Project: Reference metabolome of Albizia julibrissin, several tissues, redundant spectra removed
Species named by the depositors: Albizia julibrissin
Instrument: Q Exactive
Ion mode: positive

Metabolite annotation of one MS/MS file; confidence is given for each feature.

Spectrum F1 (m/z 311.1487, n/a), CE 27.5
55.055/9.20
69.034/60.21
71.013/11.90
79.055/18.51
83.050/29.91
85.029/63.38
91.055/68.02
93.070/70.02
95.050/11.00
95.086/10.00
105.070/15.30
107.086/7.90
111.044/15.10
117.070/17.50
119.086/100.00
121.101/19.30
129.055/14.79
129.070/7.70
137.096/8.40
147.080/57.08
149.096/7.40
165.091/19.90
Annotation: Ion formula C16H23O6+; adduct and structure open. Confidence 1.00.
Fragment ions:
  165.091: C10H13O2+
  149.096: C10H13O+
  147.080: C10H11O+
  137.096: C9H13O+
  129.070: C10H9+
  129.055: C6H9O3+
  121.101: C9H13+
  119.086: C9H11+
  117.070: C9H9+
  111.044: C6H7O2+
  107.086: C8H11+
  105.070: C8H9+
  95.086: C7H11+
  95.050: C6H7O+
  93.070: C7H9+
  91.055: C7H7+
  85.029: C4H5O2+
  83.050: C5H7O+
  79.055: C6H7+
  71.013: C3H3O2+
  69.034: C4H5O+
  55.055: C4H7+

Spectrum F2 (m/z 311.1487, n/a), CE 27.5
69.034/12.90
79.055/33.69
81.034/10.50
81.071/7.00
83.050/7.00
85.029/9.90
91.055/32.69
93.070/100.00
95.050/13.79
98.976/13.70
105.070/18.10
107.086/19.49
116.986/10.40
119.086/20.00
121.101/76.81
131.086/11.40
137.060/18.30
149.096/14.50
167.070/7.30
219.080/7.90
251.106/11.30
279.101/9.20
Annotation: Ion formula C16H23O6+; adduct and structure open. Confidence 0.99.
Fragment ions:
  167.070: C9H11O3+
  149.096: C10H13O+
  137.060: C8H9O2+
  131.086: C10H11+
  121.101: C9H13+
  119.086: C9H11+
  107.086: C8H11+
  105.070: C8H9+
  95.050: C6H7O+
  93.070: C7H9+
  91.055: C7H7+
  85.029: C4H5O2+
  83.050: C5H7O+
  81.071: C6H9+
  81.034: C5H5O+
  79.055: C6H7+
  69.034: C4H5O+

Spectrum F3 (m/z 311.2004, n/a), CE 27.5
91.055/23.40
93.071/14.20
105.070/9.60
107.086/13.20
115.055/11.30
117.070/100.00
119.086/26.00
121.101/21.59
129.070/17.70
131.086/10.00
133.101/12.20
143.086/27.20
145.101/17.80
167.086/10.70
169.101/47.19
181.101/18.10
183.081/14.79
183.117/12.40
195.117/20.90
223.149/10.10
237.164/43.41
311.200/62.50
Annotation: Ion formula C21H27O2+; adduct and structure open. Confidence 0.99.
Fragment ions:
  311.200: precursor
  237.164: C18H21+
  223.149: C17H19+
  195.117: C15H15+
  183.117: C14H15+
  183.081: C13H11O+
  181.101: C14H13+
  169.101: C13H13+
  167.086: C13H11+
  145.101: C11H13+
  143.086: C11H11+
  133.101: C10H13+
  131.086: C10H11+
  129.070: C10H9+
  121.101: C9H13+
  119.086: C9H11+
  117.070: C9H9+
  115.055: C9H7+
  107.086: C8H11+
  105.070: C8H9+
  93.071: C7H9+
  91.055: C7H7+
Candidates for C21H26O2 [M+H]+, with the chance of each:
  CCC(C=C(C)C=Cc1ccccc1)=CC1C(C)OC(=O)C1C 7%
  CCC1(C=C(C)C=Cc2ccccc2)OC(=O)C(C)C2C(C)C21 4%
  none of these 89%

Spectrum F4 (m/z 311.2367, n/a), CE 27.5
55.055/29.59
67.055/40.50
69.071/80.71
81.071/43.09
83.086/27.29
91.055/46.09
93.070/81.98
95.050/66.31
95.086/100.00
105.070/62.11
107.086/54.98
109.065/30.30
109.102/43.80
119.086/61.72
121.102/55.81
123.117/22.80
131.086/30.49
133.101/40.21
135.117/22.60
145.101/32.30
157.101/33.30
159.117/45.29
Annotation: Ion formula C22H31O+; adduct and structure open. Confidence 0.99.
Fragment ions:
  159.117: C12H15+
  157.101: C12H13+
  145.101: C11H13+
  135.117: C10H15+
  133.101: C10H13+
  131.086: C10H11+
  123.117: C9H15+
  121.102: C9H13+
  119.086: C9H11+
  109.102: C8H13+
  109.065: C7H9O+
  107.086: C8H11+
  105.070: C8H9+
  95.086: C7H11+
  95.050: C6H7O+
  93.070: C7H9+
  91.055: C7H7+
  83.086: C6H11+
  81.071: C6H9+
  69.071: C5H9+
  67.055: C5H7+
  55.055: C4H7+
Candidates, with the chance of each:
  Desogestrel, C#CC1(O)CCC2C3CCC4=CCCCC4C3C(=C)CC21CC as [M+H]+ 7%
  CC(C=CC=C(C)C1=CC2=C(C)CCCC2(C)CCC1)=CC=O as [M+H]+ 7%
  CC(C=CC=C(C)C1=CC2=C(CCC1)CCCC2(C)C)=CC=O as [M+H]+ 6%
  CC12Cc3cocc3CC1CCC1C2CCC2(C)C1CCC2(C)O as [M+H-H2O]+ 4%
  none of these 76%

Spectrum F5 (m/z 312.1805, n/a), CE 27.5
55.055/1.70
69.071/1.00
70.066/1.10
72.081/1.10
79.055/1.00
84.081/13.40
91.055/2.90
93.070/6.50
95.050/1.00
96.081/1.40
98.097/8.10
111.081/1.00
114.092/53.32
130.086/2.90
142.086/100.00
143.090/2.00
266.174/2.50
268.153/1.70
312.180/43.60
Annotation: Likely formula C16H25NO5 ([M+H]+, ion C16H26NO5+). Confidence 0.79.
Fragment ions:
  312.180: precursor
  142.086: C7H12NO2+
  114.092: C6H12NO+
  98.097: C6H12N+
  93.070: C7H9+
  84.081: C5H10N+

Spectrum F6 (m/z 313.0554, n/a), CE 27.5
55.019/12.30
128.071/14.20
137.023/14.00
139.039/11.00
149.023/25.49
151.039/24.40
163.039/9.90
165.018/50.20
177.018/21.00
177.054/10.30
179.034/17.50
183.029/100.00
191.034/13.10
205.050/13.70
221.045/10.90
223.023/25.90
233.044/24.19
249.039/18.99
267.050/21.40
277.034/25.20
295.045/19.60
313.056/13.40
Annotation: Ion formula C13H13O9+; adduct and structure open. Confidence 0.99.
Fragment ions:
  313.056: precursor
  295.045: C13H11O8+
  277.034: C13H9O7+
  267.050: C12H11O7+
  249.039: C12H9O6+
  233.044: C12H9O5+
  223.023: C10H7O6+
  221.045: C11H9O5+
  205.050: C11H9O4+
  191.034: C10H7O4+
  183.029: C8H7O5+
  179.034: C9H7O4+
  177.054: C10H9O3+
  177.018: C9H5O4+
  165.018: C8H5O4+
  163.039: C9H7O3+
  151.039: C8H7O3+
  149.023: C8H5O3+
  139.039: C7H7O3+
  137.023: C7H5O3+
  55.019: C3H3O+

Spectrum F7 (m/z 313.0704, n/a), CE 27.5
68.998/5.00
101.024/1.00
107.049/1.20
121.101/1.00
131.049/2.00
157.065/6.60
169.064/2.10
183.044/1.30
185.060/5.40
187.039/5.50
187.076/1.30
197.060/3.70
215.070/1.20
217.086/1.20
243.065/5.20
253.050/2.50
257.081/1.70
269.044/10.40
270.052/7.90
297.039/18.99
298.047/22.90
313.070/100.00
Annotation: Likely formula C17H12O6 ([M+H]+, ion C17H13O6+). Confidence 0.92.
Fragment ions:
  313.070: precursor
  298.047: C16H10O6+•
  297.039: C16H9O6+
  270.052: C15H10O5+•
  269.044: C15H9O5+
  257.081: C15H13O4+
  253.050: C15H9O4+
  243.065: C14H11O4+
  215.070: C13H11O3+
  197.060: C13H9O2+
  187.039: C11H7O3+
  185.060: C12H9O2+
  183.044: C12H7O2+
  169.064: C12H9O+
  157.065: C11H9O+
  131.049: C9H7O+
  107.049: C7H7O+
  101.024: C4H5O3+
  68.998: C3HO2+
Candidates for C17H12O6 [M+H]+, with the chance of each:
  Aflatoxin b1, COc1cc2c(c3oc(=O)c4c(c13)CCC4=O)C1C=COC1O2 14%
  COc1cc(C)c2c(c1)oc(=O)c1c3cc(O)c(O)cc3oc21 6%
  COc1cc(O)c2c(c1)oc(=O)c1c3cc(O)c(C)cc3oc21 5%
  none of these 75%

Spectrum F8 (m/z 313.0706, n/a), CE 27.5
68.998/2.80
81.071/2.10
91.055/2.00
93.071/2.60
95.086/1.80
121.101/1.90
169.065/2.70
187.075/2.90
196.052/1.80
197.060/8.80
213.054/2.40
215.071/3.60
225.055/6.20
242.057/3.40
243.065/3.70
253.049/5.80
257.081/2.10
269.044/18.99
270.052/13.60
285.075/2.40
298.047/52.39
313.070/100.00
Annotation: Likely formula C17H12O6 ([M+H]+, ion C17H13O6+). Confidence 0.93.
Fragment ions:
  313.070: precursor
  298.047: C16H10O6+•
  270.052: C15H10O5+•
  269.044: C15H9O5+
  257.081: C15H13O4+
  253.049: C15H9O4+
  243.065: C14H11O4+
  225.055: C14H9O3+
  215.071: C13H11O3+
  213.054: C13H9O3+
  197.060: C13H9O2+
  169.065: C12H9O+
  68.998: C3HO2+
Candidates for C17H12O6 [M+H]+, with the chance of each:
  Aflatoxin b1, COc1cc2c(c3oc(=O)c4c(c13)CCC4=O)C1C=COC1O2 14%
  COc1cc(C)c2c(c1)oc(=O)c1c3cc(O)c(O)cc3oc21 6%
  COc1cc(O)c2c(c1)oc(=O)c1c3cc(O)c(C)cc3oc21 5%
  none of these 75%

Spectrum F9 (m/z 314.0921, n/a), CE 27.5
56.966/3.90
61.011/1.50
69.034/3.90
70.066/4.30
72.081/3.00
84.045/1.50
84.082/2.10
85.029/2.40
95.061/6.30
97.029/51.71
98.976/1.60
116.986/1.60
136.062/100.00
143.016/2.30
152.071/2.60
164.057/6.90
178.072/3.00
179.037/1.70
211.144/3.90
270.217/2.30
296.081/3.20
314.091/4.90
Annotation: Level 3: C11H15N5O4S | [M+H]+ | 5'-Deoxy-5'-(methylsulfinyl)adenosine or isomer | CS(=O)CC1OC(n2cnc3c(N)ncnc32)C(O)C1O.
Fragment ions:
  314.091: precursor
  178.072: C7H8N5O+
  164.057: C6H6N5O+
  152.071: C8H10NO2+
  143.016: C6H7O2S+
  136.062: C5H6N5+
  97.029: C5H5O2+
  70.066: C4H8N+
  69.034: C4H5O+
  61.011: C2H5S+

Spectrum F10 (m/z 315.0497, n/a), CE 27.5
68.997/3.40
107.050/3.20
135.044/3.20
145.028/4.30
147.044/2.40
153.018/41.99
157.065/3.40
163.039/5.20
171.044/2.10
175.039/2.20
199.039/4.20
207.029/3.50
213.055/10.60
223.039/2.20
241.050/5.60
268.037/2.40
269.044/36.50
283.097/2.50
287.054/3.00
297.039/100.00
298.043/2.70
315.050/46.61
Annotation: Likely formula C16H10O7 ([M+H]+, ion C16H11O7+). Confidence 0.91.
Fragment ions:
  315.050: precursor
  297.039: C16H9O6+
  269.044: C15H9O5+
  241.050: C14H9O4+
  213.055: C13H9O3+
  199.039: C12H7O3+
  163.039: C9H7O3+
  153.018: C7H5O4+
  145.028: C9H5O2+
Candidates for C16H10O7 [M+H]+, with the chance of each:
  3,6,9,11-tetrahydroxy-6H-chromeno[3,4-b]chromen-12-one, O=c1c2c(oc3cc(O)cc(O)c13)C(O)Oc1cc(O)ccc1-2 9%
  O=c1c2c(oc3cc(O)cc(O)c13)C(O)Oc1c(O)cccc1-2 (in silico) 5%
  ophioglonin, O=c1c2c(oc3cc(O)cc(O)c13)-c1ccc(O)c(O)c1CO2 3%
  none of these 83%

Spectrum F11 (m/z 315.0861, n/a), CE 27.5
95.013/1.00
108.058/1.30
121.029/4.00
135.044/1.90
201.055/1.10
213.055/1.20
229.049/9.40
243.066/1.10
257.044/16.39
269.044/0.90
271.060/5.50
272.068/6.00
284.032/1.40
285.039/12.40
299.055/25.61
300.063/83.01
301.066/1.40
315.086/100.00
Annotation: Neutral formula C17H14O6 ([M+H]+); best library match Jaranol, SMILES COc1cc(O)c2c(=O)c(OC)c(-c3ccc(O)cc3)oc2c1. Alternative with the same formula: Ermanin (COc1ccc(-c2oc3cc(O)cc(O)c3c(=O)c2OC)cc1).
Fragment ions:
  315.086: precursor
  300.063: C16H12O6+•
  299.055: C16H11O6+
  271.060: C15H11O5+
  257.044: C14H9O5+
  243.066: C14H11O4+
  229.049: C13H9O4+
  213.055: C13H9O3+
  121.029: C7H5O2+

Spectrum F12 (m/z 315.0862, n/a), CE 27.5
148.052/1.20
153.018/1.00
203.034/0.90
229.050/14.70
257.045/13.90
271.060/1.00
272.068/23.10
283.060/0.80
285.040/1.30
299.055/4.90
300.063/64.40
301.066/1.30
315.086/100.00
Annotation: Jaranol, C17H14O6, [M+H]+, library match (level 2). SMILES COc1cc(O)c2c(=O)c(OC)c(-c3ccc(O)cc3)oc2c1.
Fragment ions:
  315.086: precursor
  300.063: C16H12O6+•
  299.055: C16H11O6+
  272.068: C15H12O5+•
  271.060: C15H11O5+
  257.045: C14H9O5+
  229.050: C13H9O4+
